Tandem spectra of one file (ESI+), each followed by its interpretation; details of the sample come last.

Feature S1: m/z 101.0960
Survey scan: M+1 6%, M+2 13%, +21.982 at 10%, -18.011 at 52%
large (>30%): 55.0545 [C4H7+ loss of C2H6O], 57.0702 [C4H9+ loss of C2H4O]
medium (10-30%): 59.0606
small (<10%): 53.0025, 56.0498, 59.0494 [C3H7O+ loss of C3H6], 60.0446
Annotation: Likely formula C6H12O ([M+H]+, ion C6H13O+). Class: Organooxygen compounds. (p = 0.91). Retention 29.9 min.
Structure candidates, most likely first: 0.16 n-Butyl vinyl ether, C=COCCCC as [M+H]+; 0.04 2-Butoxyethanol, CCCCOCCO as [M+H-H2O]+; 0.04 1-ethenoxy-2-methylpropane, C=COCC(C)C as [M+H]+; 0.03 3-methylpentanal, CCC(C)CC=O as [M+H]+; 0.03 3,3-Dimethylbutyraldehyde, CC(C)(C)CC=O as [M+H]+; 0.70 not listed

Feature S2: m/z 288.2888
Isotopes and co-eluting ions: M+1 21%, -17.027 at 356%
large (>30%): 89.9367, 167.1801, 271.2627 [C17H35O2+ loss of NH3]
Annotation: The ion is C17H38NO2+. (p = 1.00). Retention 29.9 min.
Structure candidates for C17H34O2 [M+NH4]+, most likely first: 0.26 FA 17:0, CCCCCCCCCCCCCCCCC(=O)O; 0.74 not listed

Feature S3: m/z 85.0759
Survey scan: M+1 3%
large (>30%): 68.0496 [C4H6N+ loss of NH3], 85.0760 [precursor]
medium (10-30%): 58.0654 [C3H8N+ loss of HCN], 67.0544
small (<10%): 57.0338, 57.0701, 65.0387
Annotation: Likely formula C4H8N2 ([M+H]+, ion C4H9N2+). (p = 0.95). Retention 29.8 min.
Structure candidates for C4H8N2 [M+H]+, most likely first: 0.11 4-aminobutanenitrile, N#CCCCN; 0.89 not listed

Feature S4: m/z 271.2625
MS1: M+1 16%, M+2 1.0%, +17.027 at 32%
large (>30%): 57.0702 [C4H9+], 69.0700 [C5H9+], 71.0856 [C5H11+], 83.0855 [C6H11+ loss of C11H24O2], 103.0754 [C5H11O2+ loss of C12H24], 271.2628 [precursor]
medium (10-30%): 55.0546 [C4H7+], 73.0648 [C4H9O+ loss of C13H26O], 81.0699 [C6H9+ loss of C11H26O2], 85.1012 [C6H13+ loss of C11H22O2], 89.0597, 95.0855 [C7H11+ loss of C10H24O2], 97.1012 [C7H13+ loss of C10H22O2], 117.0910 [C6H13O2+ loss of C11H22]
small (<10%): 59.0494 [C3H7O+], 67.0543 [C5H7+], 71.0492 [C4H7O+], 83.0491, 85.0649, 93.0699 [C7H9+ loss of C10H26O2], 97.0648 [C6H9O+ loss of C11H26O], 101.0598 [C5H9O2+ loss of C12H26], 107.0855 [C8H11+ loss of C9H24O2], 109.1013 [C8H13+ loss of C9H22O2], 111.0804 [C7H11O+ loss of C10H24O], 111.1169 [C8H15+ loss of C9H20O2], 121.1011 [C9H13+ loss of C8H22O2], 123.1168, 125.0961 [C8H13O+ loss of C9H22O], 131.1067 [C7H15O2+ loss of C10H20], 135.1168 [C10H15+ loss of C7H20O2], 139.1121, 145.1225, 149.1328 [C11H17+ loss of C6H18O2], 197.1326, 253.1946
Annotation: The ion is C17H35O2+. Class: Fatty Acyls. (p = 1.00). Retention 29.7 min.

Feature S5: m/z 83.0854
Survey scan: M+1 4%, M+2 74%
large (>30%): 55.0546 [C4H7+ loss of C2H4]
small (<10%): 53.0389, 56.0498, 83.0855 [precursor]
Annotation: The ion is C6H11+. Possibly formed in the source. (p = 0.99). Retention 29.7 min.

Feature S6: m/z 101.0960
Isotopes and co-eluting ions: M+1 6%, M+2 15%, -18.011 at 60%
large (>30%): 57.0702 [C4H9+ loss of C2H4O]
medium (10-30%): 55.0546 [C4H7+ loss of C2H6O], 59.0606
small (<10%): 53.0026, 56.0498, 59.0494 [C3H7O+ loss of C3H6], 60.0446
Annotation: Likely formula C6H12O ([M+H]+, ion C6H13O+). Class: Organooxygen compounds. (p = 0.91). Retention 29.7 min.
Structure candidates, most likely first: 0.16 n-Butyl vinyl ether, C=COCCCC as [M+H]+; 0.04 2-Butoxyethanol, CCCCOCCO as [M+H-H2O]+; 0.04 1-ethenoxy-2-methylpropane, C=COCC(C)C as [M+H]+; 0.03 3-methylpentanal, CCC(C)CC=O as [M+H]+; 0.03 3,3-Dimethylbutyraldehyde, CC(C)(C)CC=O as [M+H]+; 0.70 not listed

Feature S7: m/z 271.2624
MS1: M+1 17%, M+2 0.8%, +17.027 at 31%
large (>30%): 57.0702 [C4H9+], 69.0699 [C5H9+], 71.0856 [C5H11+], 83.0855 [C6H11+ loss of C11H24O2], 103.0753 [C5H11O2+ loss of C12H24], 271.2627 [precursor]
medium (10-30%): 55.0545 [C4H7+], 73.0648 [C4H9O+ loss of C13H26O], 81.0699 [C6H9+ loss of C11H26O2], 85.1011 [C6H13+ loss of C11H22O2], 89.0597, 95.0855 [C7H11+ loss of C10H24O2], 97.0648 [C6H9O+ loss of C11H26O], 97.1012 [C7H13+ loss of C10H22O2], 117.0910 [C6H13O2+ loss of C11H22]
small (<10%): 53.0025, 59.0494 [C3H7O+], 67.0543 [C5H7+], 71.0491 [C4H7O+], 83.0491 [C5H7O+ loss of C12H28O], 85.0648 [C5H9O+ loss of C12H26O], 93.0699 [C7H9+ loss of C10H26O2], 101.0598, 107.0855 [C8H11+ loss of C9H24O2], 109.1012 [C8H13+ loss of C9H22O2], 111.0803 [C7H11O+ loss of C10H24O], 111.1168 [C8H15+ loss of C9H20O2], 121.1011 [C9H13+ loss of C8H22O2], 125.0960 [C8H13O+ loss of C9H22O], 131.1066 [C7H15O2+ loss of C10H20], 135.1168 [C10H15+ loss of C7H20O2], 139.1120, 145.1224 [C8H17O2+ loss of C9H18], 149.1324 [C11H17+ loss of C6H18O2], 197.1324, 253.1944
Annotation: The ion is C17H35O2+. (p = 1.00). Retention 29.8 min.

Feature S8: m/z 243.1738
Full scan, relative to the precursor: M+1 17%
large (>30%): 243.1740 [precursor]
medium (10-30%): 169.1010 [C13H13+ loss of C4H10O], 225.1637 [C17H21+ loss of H2O]
small (<10%): 55.0545 [C4H7+ loss of C13H16O], 69.0699 [C5H9+ loss of C12H14O], 81.0697 [C6H9+ loss of C11H14O], 83.0854 [C6H11+ loss of C11H12O], 91.0542 [C7H7+ loss of C10H16O], 95.0854 [C7H11+ loss of C10H12O], 97.1013 [C7H13+ loss of C10H10O], 105.0699 [C8H9+ loss of C9H14O], 109.1012 [C8H13+ loss of C9H10O], 119.0856 [C9H11+ loss of C8H12O], 129.0698 [C10H9+ loss of C7H14O], 131.0855 [C10H11+ loss of C7H12O], 133.1010 [C10H13+ loss of C7H10O], 141.0697 [C11H9+ loss of C6H14O], 143.0855 [C11H11+ loss of C6H12O], 145.0647 [C10H9O+ loss of C7H14], 145.1012 [C11H13+ loss of C6H10O], 147.0804 [C10H11O+ loss of C7H12], 155.0856 [C12H11+ loss of C5H12O], 157.1012 [C12H13+ loss of C5H10O], 159.0803 [C11H11O+ loss of C6H12], 159.1169 [C12H15+ loss of C5H8O], 161.0961 [C11H13O+ loss of C6H10], 173.0960 [C12H13O+ loss of C5H10], 173.1326 [C13H17+ loss of C4H6O], 183.1169 [C14H15+ loss of C3H8O], 185.1324 [C14H17+ loss of C3H6O], 187.1118 [C13H15O+ loss of C4H8], 187.1484 [C14H19+ loss of C3H4O], 197.1322 [C15H17+ loss of C2H6O], 199.1483 [C15H19+ loss of C2H4O], 201.1635 [C15H21+ loss of C2H2O], 225.1272
Annotation: The ion is C17H23O+. (p = 1.00). Retention 29.7 min.
Structure candidates, most likely first: 0.08 falcarindiol, C=CC(O)C#CC#CC(O)C=CCCCCCCC as [M+H-H2O]+; 0.05 1,1,4a,6-tetramethyl-2,3,4,9a-tetrahydrofluoren-9-one, Cc1ccc2c(c1)C1(C)CCCC(C)(C)C1C2=O as [M+H]+; 0.87 not listed

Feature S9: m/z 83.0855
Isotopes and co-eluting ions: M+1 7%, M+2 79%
large (>30%): 55.0546 [C4H7+ loss of C2H4]
small (<10%): 53.0390 [C4H5+ loss of C2H6], 56.0498, 83.0855 [precursor]
Annotation: The ion is C6H11+. Possibly formed in the source. (p = 0.99). Retention 29.6 min.

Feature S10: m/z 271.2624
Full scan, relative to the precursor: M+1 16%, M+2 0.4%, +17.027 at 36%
large (>30%): 57.0702 [C4H9+], 69.0699 [C5H9+], 71.0856 [C5H11+], 83.0855 [C6H11+ loss of C11H24O2], 103.0753 [C5H11O2+ loss of C12H24], 271.2627 [precursor]
medium (10-30%): 55.0545 [C4H7+], 67.0543 [C5H7+], 73.0648 [C4H9O+ loss of C13H26O], 81.0699 [C6H9+ loss of C11H26O2], 85.1012 [C6H13+ loss of C11H22O2], 89.0596, 95.0855 [C7H11+ loss of C10H24O2], 97.1012 [C7H13+ loss of C10H22O2], 117.0910 [C6H13O2+ loss of C11H22]
small (<10%): 59.0494 [C3H7O+], 71.0492 [C4H7O+], 79.0542, 85.0648, 93.0699 [C7H9+ loss of C10H26O2], 97.0648 [C6H9O+ loss of C11H26O], 101.0596, 107.0855 [C8H11+ loss of C9H24O2], 109.1012 [C8H13+ loss of C9H22O2], 111.0805 [C7H11O+ loss of C10H24O], 111.1168 [C8H15+ loss of C9H20O2], 121.1012 [C9H13+ loss of C8H22O2], 125.0961 [C8H13O+ loss of C9H22O], 131.1068 [C7H15O2+ loss of C10H20], 135.1168 [C10H15+ loss of C7H20O2], 139.1118, 145.1224, 149.1325 [C11H17+ loss of C6H18O2], 183.1168, 197.1324, 253.1948
Annotation: The ion is C17H35O2+. Class: Fatty Acyls. (p = 1.00). Retention 30.0 min.

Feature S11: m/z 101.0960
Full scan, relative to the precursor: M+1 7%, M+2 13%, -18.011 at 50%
large (>30%): 55.0546 [C4H7+ loss of C2H6O], 57.0702 [C4H9+ loss of C2H4O]
medium (10-30%): 59.0606
small (<10%): 53.0026, 56.0498, 59.0494 [C3H7O+ loss of C3H6], 60.0447
Annotation: Likely formula C6H12O ([M+H]+, ion C6H13O+). Class: Organooxygen compounds. (p = 0.91). Retention 29.8 min.
Structure candidates, most likely first: 0.16 n-Butyl vinyl ether, C=COCCCC as [M+H]+; 0.04 2-Butoxyethanol, CCCCOCCO as [M+H-H2O]+; 0.04 1-ethenoxy-2-methylpropane, C=COCC(C)C as [M+H]+; 0.03 3-methylpentanal, CCC(C)CC=O as [M+H]+; 0.03 3,3-Dimethylbutyraldehyde, CC(C)(C)CC=O as [M+H]+; 0.70 not listed

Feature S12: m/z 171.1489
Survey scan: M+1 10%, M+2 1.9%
large (>30%): 72.0444 [C3H6NO+ loss of C6H13N], 89.0709 [C3H9N2O+ loss of C6H10], 171.1491 [precursor]
medium (10-30%): 83.0855 [C6H11+ loss of C3H8N2O]
small (<10%): 55.0546 [C4H7+ loss of C5H12N2O], 69.0700, 97.0647, 111.0805, 125.0960
Annotation: Likely formula C9H18N2O ([M+H]+, ion C9H19N2O+). (p = 0.89). Retention 29.9 min.
Structure candidates for C9H18N2O [M+H]+, most likely first: 0.28 3-Cyclohexyl-1,1-dimethylurea, CN(C)C(=O)NC1CCCCC1; 0.72 not listed

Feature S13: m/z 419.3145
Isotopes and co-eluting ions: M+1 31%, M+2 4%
large (>30%): 57.0702 [C4H9+], 71.0856 [C5H11+], 85.1012 [C6H13+], 149.0233 [C8H5O3+]
Annotation: Formula only (level 4): ion C26H43O4+; adduct uncertain. Retention 29.9 min.

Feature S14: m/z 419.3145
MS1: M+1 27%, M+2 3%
large (>30%): 57.0702 [C4H9+], 71.0856 [C5H11+], 85.1012 [C6H13+], 149.0234 [C8H5O3+]
Annotation: Precursor ion composition C26H43O4+; no structure assigned. Retention 29.8 min.

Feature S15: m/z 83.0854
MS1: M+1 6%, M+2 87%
large (>30%): 55.0546 [C4H7+ loss of C2H4]
small (<10%): 53.0389, 56.0498, 83.0855 [precursor]
Annotation: The ion is C6H11+. Possibly formed in the source. (p = 0.99). Retention 29.8 min.

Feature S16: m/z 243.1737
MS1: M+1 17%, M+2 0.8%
large (>30%): 243.1740 [precursor]
medium (10-30%): 225.1637 [C17H21+ loss of H2O]
small (<10%): 55.0545 [C4H7+ loss of C13H16O], 69.0699 [C5H9+ loss of C12H14O], 81.0698 [C6H9+ loss of C11H14O], 83.0854 [C6H11+ loss of C11H12O], 95.0855 [C7H11+ loss of C10H12O], 97.1011 [C7H13+ loss of C10H10O], 105.0699 [C8H9+ loss of C9H14O], 119.0854 [C9H11+ loss of C8H12O], 131.0855 [C10H11+ loss of C7H12O], 133.1010 [C10H13+ loss of C7H10O], 141.0697 [C11H9+ loss of C6H14O], 143.0857 [C11H11+ loss of C6H12O], 145.1012 [C11H13+ loss of C6H10O], 147.0803 [C10H11O+ loss of C7H12], 147.1169 [C11H15+ loss of C6H8O], 155.0855 [C12H11+ loss of C5H12O], 157.1012 [C12H13+ loss of C5H10O], 159.0804 [C11H11O+ loss of C6H12], 159.1167 [C12H15+ loss of C5H8O], 161.0958 [C11H13O+ loss of C6H10], 169.1012 [C13H13+ loss of C4H10O], 171.1168 [C13H15+ loss of C4H8O], 173.0961 [C12H13O+ loss of C5H10], 173.1324 [C13H17+ loss of C4H6O], 183.1168 [C14H15+ loss of C3H8O], 185.1327 [C14H17+ loss of C3H6O], 187.1117 [C13H15O+ loss of C4H8], 187.1482 [C14H19+ loss of C3H4O], 197.1326 [C15H17+ loss of C2H6O], 199.1479 [C15H19+ loss of C2H4O], 201.1276 [C14H17O+ loss of C3H6], 201.1637 [C15H21+ loss of C2H2O], 210.1402, 225.1272
Annotation: The ion is C17H23O+. (p = 1.00). Retention 29.9 min.
Structure candidates, most likely first: 0.08 falcarindiol, C=CC(O)C#CC#CC(O)C=CCCCCCCC as [M+H-H2O]+; 0.05 1,1,4a,6-tetramethyl-2,3,4,9a-tetrahydrofluoren-9-one, Cc1ccc2c(c1)C1(C)CCCC(C)(C)C1C2=O as [M+H]+; 0.87 not listed

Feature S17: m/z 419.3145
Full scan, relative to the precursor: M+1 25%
large (>30%): 57.0702 [C4H9+], 71.0856 [C5H11+], 85.1012 [C6H13+], 149.0234 [C8H5O3+]
Annotation: Precursor ion composition C26H43O4+; no structure assigned. Retention 29.6 min.

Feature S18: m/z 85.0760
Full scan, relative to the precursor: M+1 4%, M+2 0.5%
large (>30%): 68.0496 [C4H6N+ loss of NH3], 85.0760 [precursor]
medium (10-30%): 58.0654 [C3H8N+ loss of HCN], 67.0544
small (<10%): 53.0027, 56.0498 [C3H6N+ loss of CH3N], 57.0338, 57.0702, 65.0387, 66.9484
Annotation: Likely formula C4H8N2 ([M+H]+, ion C4H9N2+). (p = 0.95). Retention 29.7 min.
Structure candidates for C4H8N2 [M+H]+, most likely first: 0.11 4-aminobutanenitrile, N#CCCCN; 0.89 not listed

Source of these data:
Instrument: Thermo Exactive Plus Orbitrap
Run details: method: HILIC, positive mode; run type: blank
Study: Innate immune and metabolic signaling retain damaged mitochondria at cell membranes for mitoxyperilysis
Accession: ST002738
